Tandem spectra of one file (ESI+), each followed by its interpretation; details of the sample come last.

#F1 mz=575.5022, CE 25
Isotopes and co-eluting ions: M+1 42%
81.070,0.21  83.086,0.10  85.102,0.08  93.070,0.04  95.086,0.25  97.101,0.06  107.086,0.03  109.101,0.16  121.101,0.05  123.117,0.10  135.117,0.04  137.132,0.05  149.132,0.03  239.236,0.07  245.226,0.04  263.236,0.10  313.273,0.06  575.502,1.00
Likely formula C37H68O5 ([M+H-H2O]+, ion C37H67O4+). tR 11.0 min.
Peak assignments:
81.070 = C6H9+
83.086 = C6H11+
85.102 = C6H13+
93.070 = C7H9+
95.086 = C7H11+
97.101 = C7H13+
107.086 = C8H11+
109.101 = C8H13+
121.101 = C9H13+
123.117 = C9H15+
135.117 = C10H15+
137.132 = C10H17+
149.132 = C11H17+
239.236 = C16H31O+
575.502 = C37H67O4+ (precursor)

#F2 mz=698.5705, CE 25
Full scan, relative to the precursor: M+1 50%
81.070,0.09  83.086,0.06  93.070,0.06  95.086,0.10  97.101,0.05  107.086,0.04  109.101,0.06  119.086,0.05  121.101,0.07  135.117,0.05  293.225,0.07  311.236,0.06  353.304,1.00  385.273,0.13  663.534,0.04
DG 19:1_22:6, C44H72O5, [M+NH4]+; diacylglycerol by its class-specific fragments. Double-bond positions are not determined. tR 11.0 min.
Peak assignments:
81.070 = C6H9+
83.086 = C6H11+
93.070 = C7H9+
95.086 = C7H11+
97.101 = C7H13+
107.086 = C8H11+
109.101 = C8H13+
119.086 = C9H11+
121.101 = C9H13+
135.117 = C10H15+
385.273 = C25H37O3+
663.534 = C44H71O4+

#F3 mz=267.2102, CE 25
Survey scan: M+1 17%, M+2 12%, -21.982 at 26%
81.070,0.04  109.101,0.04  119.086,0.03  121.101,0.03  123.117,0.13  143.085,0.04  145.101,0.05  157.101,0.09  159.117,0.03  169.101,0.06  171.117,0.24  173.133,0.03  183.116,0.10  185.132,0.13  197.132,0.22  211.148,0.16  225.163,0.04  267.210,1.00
The ion is C20H27+. tR 11.0 min.
Peak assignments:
81.070 = C6H9+
109.101 = C8H13+
119.086 = C9H11+
121.101 = C9H13+
123.117 = C9H15+
143.085 = C11H11+
145.101 = C11H13+
157.101 = C12H13+
159.117 = C12H15+
169.101 = C13H13+
171.117 = C13H15+
173.133 = C13H17+
183.116 = C14H15+
185.132 = C14H17+
197.132 = C15H17+
211.148 = C16H19+
225.163 = C17H21+
267.210 = C20H27+ (precursor)

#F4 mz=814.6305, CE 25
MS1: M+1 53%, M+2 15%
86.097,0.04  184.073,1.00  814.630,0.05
Likely formula C46H88NO8P ([M+H]+, ion C46H89NO8P+). Class: Glycerophospholipids. tR 11.0 min.
Peak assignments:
86.097 = C5H12N+
184.073 = C5H15NO4P+
814.630 = C46H89NO8P+ (precursor)

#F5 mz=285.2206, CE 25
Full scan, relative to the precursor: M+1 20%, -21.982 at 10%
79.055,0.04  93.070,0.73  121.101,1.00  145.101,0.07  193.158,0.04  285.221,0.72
The ion is C20H29O+. tR 11.0 min.
Peak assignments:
79.055 = C6H7+
93.070 = C7H9+
121.101 = C9H13+
145.101 = C11H13+
193.158 = C13H21O+
285.221 = C20H29O+ (precursor)

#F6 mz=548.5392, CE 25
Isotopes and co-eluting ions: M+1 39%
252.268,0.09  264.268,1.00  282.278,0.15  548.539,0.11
Precursor ion composition C36H70NO2+; no structure assigned. tR 11.1 min.

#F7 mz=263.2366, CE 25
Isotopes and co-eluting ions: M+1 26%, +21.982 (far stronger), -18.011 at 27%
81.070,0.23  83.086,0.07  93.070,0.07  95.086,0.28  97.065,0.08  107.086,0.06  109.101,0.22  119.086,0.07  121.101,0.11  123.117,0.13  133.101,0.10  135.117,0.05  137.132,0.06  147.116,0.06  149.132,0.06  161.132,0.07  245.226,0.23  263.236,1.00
The ion is C18H31O+. Class: Fatty Acyls. Possibly formed in the source. tR 11.1 min.
Peak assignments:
81.070 = C6H9+
83.086 = C6H11+
93.070 = C7H9+
95.086 = C7H11+
97.065 = C6H9O+
107.086 = C8H11+
109.101 = C8H13+
119.086 = C9H11+
121.101 = C9H13+
123.117 = C9H15+
133.101 = C10H13+
135.117 = C10H15+
137.132 = C10H17+
147.116 = C11H15+
149.132 = C11H17+
161.132 = C12H17+
263.236 = C18H31O+ (precursor)

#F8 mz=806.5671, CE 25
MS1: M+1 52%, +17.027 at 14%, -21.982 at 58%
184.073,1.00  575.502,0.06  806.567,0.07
phosphatidylcholine; PC 38:6; C46H80NO8P; [M+H]+. tR 11.1 min.
Peak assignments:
184.073 = C5H15NO4P+
806.567 = C46H81NO8P+ (precursor)

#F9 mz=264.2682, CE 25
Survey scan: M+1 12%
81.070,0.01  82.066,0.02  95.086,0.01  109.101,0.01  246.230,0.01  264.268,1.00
The ion is C18H34N+. tR 11.1 min.
Peak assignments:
81.070 = C6H9+
82.066 = C5H8N+
95.086 = C7H11+
109.101 = C8H13+
264.268 = C18H34N+ (precursor)
Possible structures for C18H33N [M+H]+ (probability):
octadeca-9,12,15-trien-1-amine, CCC=CCC=CCC=CCCCCCCCCN (33%)
oleonitrile, CCCCCCCCC=CCCCCCCCC#N (9%)
none of these (58%)

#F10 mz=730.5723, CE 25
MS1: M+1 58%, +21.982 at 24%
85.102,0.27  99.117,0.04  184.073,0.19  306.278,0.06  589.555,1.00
The ion is C41H81NO7P+. tR 11.1 min.
Peak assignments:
85.102 = C6H13+
99.117 = C7H15+
184.073 = C5H15NO4P+
589.555 = C39H73O3+

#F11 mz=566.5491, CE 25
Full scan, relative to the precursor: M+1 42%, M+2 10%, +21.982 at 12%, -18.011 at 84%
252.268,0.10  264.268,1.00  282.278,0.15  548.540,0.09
Lipid: Cer 18:1;O2/18:0 (C36H71NO3, [M+H]+). Double-bond positions are not determined. tR 11.1 min.
Peak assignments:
252.268 = C17H34N+
264.268 = C18H34N+
548.540 = C36H70NO2+

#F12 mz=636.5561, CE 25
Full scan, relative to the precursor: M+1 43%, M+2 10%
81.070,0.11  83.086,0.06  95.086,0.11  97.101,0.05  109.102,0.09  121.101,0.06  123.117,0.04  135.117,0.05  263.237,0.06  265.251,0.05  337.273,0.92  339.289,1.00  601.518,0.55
Lipid: DG 18:1_18:2 (C39H70O5, [M+NH4]+). tR 11.1 min.
Peak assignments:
81.070 = C6H9+
83.086 = C6H11+
95.086 = C7H11+
97.101 = C7H13+
109.102 = C8H13+
121.101 = C9H13+
123.117 = C9H15+
135.117 = C10H15+
263.237 = C18H31O+
601.518 = C39H69O4+

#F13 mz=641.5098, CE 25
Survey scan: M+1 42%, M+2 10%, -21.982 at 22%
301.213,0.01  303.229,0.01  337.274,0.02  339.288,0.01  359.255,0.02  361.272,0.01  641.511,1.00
Likely formula C39H70O5 ([M+Na]+, ion C39H70NaO5+). Class: Glycerolipids. tR 11.2 min.
Peak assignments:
301.213 = C18H30NaO2+
303.229 = C18H32NaO2+
337.274 = C21H37O3+
339.288 = C19H40NaO3+
361.272 = C21H38NaO3+
641.511 = C39H70NaO5+ (precursor)

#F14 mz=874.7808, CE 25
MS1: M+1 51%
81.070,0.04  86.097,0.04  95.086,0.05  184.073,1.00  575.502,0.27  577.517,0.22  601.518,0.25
triacylglycerol; TG 52:3; C55H100O6; [M+NH4]+. tR 11.2 min.
Peak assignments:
81.070 = C6H9+
95.086 = C7H11+
601.518 = C39H69O4+

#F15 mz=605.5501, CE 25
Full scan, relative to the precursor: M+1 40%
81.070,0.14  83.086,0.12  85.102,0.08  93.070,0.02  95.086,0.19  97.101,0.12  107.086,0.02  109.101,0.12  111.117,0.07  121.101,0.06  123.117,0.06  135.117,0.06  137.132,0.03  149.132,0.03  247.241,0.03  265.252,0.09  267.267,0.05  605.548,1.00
The ion is C39H73O4+. Class: Glycerolipids. tR 11.2 min.
Peak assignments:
81.070 = C6H9+
83.086 = C6H11+
85.102 = C6H13+
93.070 = C7H9+
95.086 = C7H11+
97.101 = C7H13+
107.086 = C8H11+
109.101 = C8H13+
111.117 = C8H15+
121.101 = C9H13+
123.117 = C9H15+
135.117 = C10H15+
137.132 = C10H17+
149.132 = C11H17+
605.548 = C39H73O4+ (precursor)

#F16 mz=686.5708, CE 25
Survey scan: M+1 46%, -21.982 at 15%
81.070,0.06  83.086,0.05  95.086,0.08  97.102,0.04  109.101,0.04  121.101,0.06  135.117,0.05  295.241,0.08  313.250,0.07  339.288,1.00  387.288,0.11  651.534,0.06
DG 18:1_22:5, C43H72O5, [M+NH4]+; diacylglycerol by its class-specific fragments. Chain lengths come from the fragments; sn-positions and double-bond positions are open. tR 11.2 min.
Peak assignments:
81.070 = C6H9+
83.086 = C6H11+
95.086 = C7H11+
97.102 = C7H13+
109.101 = C8H13+
121.101 = C9H13+
135.117 = C10H15+
651.534 = C43H71O4+

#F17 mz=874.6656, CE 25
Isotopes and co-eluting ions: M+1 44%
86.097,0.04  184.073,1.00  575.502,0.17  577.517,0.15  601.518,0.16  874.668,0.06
ether phosphatidylcholine; PC O-44:7; C52H92NO7P; [M+H]+. tR 11.3 min.
Peak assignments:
86.097 = C5H12N+
184.073 = C5H15NO4P+
575.502 = C37H67O4+
601.518 = C39H69O4+
874.668 = C52H93NO7P+ (precursor)

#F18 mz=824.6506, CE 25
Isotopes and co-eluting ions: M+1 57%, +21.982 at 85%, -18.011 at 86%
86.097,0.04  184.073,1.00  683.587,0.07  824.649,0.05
Lipid: PC O-40:4 (C48H90NO7P, [M+H]+). Sum composition; the individual chains are not resolved. tR 11.3 min.
Peak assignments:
86.097 = C5H12N+
184.073 = C5H15NO4P+
824.649 = C48H91NO7P+ (precursor)

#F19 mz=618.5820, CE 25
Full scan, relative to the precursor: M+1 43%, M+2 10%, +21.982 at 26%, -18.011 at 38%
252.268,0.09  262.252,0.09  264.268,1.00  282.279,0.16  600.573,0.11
Lipid: Cer 18:1;O2/22:2 (C40H75NO3, [M+H]+). Double-bond positions are not determined. tR 11.3 min.
Peak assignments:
252.268 = C17H34N+
282.279 = C18H36NO+
600.573 = C40H74NO2+

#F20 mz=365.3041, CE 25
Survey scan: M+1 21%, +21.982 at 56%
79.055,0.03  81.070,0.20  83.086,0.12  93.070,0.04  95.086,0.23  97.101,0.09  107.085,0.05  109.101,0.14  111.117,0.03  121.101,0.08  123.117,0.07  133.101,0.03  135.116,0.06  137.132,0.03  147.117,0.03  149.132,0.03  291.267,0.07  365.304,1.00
The ion is C23H41O3+. Possibly formed in the source. tR 11.3 min.
Peak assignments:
79.055 = C6H7+
81.070 = C6H9+
83.086 = C6H11+
93.070 = C7H9+
95.086 = C7H11+
97.101 = C7H13+
107.085 = C8H11+
109.101 = C8H13+
111.117 = C8H15+
121.101 = C9H13+
123.117 = C9H15+
133.101 = C10H13+
135.116 = C10H15+
137.132 = C10H17+
147.117 = C11H15+
149.132 = C11H17+
365.304 = C23H41O3+ (precursor)

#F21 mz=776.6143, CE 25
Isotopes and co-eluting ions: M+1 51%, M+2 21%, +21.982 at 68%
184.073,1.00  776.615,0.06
[M+H]+ of PC 35:0, C43H86NO8P. tR 11.3 min.
Peak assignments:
184.073 = C5H15NO4P+
776.615 = C43H87NO8P+ (precursor)

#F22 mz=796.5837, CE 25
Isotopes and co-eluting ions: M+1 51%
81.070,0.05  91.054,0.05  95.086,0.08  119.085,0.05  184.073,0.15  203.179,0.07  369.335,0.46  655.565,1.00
The ion is C45H83NO8P+. tR 11.3 min.
Peak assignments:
81.070 = C6H9+
91.054 = C7H7+
95.086 = C7H11+
119.085 = C9H11+
184.073 = C5H15NO4P+
203.179 = C15H23+
655.565 = C43H75O4+

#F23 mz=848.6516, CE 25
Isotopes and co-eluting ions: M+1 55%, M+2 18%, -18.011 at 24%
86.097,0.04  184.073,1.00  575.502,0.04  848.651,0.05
Lipid: PC O-42:6 (C50H90NO7P, [M+H]+). tR 11.3 min.
Peak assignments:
86.097 = C5H12N+
184.073 = C5H15NO4P+
848.651 = C50H91NO7P+ (precursor)

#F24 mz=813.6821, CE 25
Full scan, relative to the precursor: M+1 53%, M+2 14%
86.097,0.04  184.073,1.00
sphingomyelin; SM 42:2;O2; C47H93N2O6P; [M+H]+. tR 11.3 min.
Peak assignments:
86.097 = C5H12N+
184.073 = C5H15NO4P+

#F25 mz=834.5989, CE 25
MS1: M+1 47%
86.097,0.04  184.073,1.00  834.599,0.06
PC 40:6, C48H84NO8P, [M+H]+; phosphatidylcholine by its class-specific fragments. Sum composition; the individual chains are not resolved. tR 11.3 min.
Peak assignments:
86.097 = C5H12N+
184.073 = C5H15NO4P+
834.599 = C48H85NO8P+ (precursor)

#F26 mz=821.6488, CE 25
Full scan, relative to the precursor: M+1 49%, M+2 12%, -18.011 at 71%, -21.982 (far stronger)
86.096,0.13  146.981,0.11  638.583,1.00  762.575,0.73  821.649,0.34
Likely formula C46H91N2O6P ([M+Na]+, ion C46H91N2NaO6P+). tR 11.4 min.
Peak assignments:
86.096 = C5H12N+
638.583 = C41H77NNaO2+
762.575 = C43H82NNaO6P+
821.649 = C46H91N2NaO6P+ (precursor)

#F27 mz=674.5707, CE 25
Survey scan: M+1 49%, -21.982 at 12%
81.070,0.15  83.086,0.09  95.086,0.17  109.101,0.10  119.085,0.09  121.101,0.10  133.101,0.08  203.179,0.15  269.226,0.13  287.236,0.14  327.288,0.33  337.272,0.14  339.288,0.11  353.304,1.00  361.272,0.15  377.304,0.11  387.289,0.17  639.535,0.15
Level 3: DG 39:5 | C42H72O5 | [M+NH4]+. tR 11.4 min.
Peak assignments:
81.070 = C6H9+
83.086 = C6H11+
95.086 = C7H11+
109.101 = C8H13+
119.085 = C9H11+
121.101 = C9H13+
133.101 = C10H13+
203.179 = C15H23+
377.304 = C24H41O3+
387.289 = C25H39O3+
639.535 = C42H71O4+

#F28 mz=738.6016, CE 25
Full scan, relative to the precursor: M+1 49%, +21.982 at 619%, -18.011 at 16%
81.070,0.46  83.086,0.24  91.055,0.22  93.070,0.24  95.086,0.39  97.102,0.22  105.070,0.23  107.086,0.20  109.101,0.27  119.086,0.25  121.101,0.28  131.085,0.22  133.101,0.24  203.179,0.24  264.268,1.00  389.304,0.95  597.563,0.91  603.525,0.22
The ion is C47H80NO5+. tR 11.4 min.
Peak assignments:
81.070 = C6H9+
83.086 = C6H11+
91.055 = C7H7+
93.070 = C7H9+
95.086 = C7H11+
97.102 = C7H13+
105.070 = C8H9+
107.086 = C8H11+
109.101 = C8H13+
119.086 = C9H11+
121.101 = C9H13+
131.085 = C10H11+
133.101 = C10H13+
203.179 = C15H23+
264.268 = C18H34N+
389.304 = C25H41O3+
597.563 = C41H73O2+
603.525 = C38H69NO4+•

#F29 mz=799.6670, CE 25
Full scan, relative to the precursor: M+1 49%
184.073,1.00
[M+H]+ of SM 41:2;O2, C46H91N2O6P. tR 11.4 min.
Peak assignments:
184.073 = C5H15NO4P+

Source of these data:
MS platform: Thermo Q Exactive Plus Orbitrap
Run type: pooled QC
Method: positive mode, reversed phase C18
Sample: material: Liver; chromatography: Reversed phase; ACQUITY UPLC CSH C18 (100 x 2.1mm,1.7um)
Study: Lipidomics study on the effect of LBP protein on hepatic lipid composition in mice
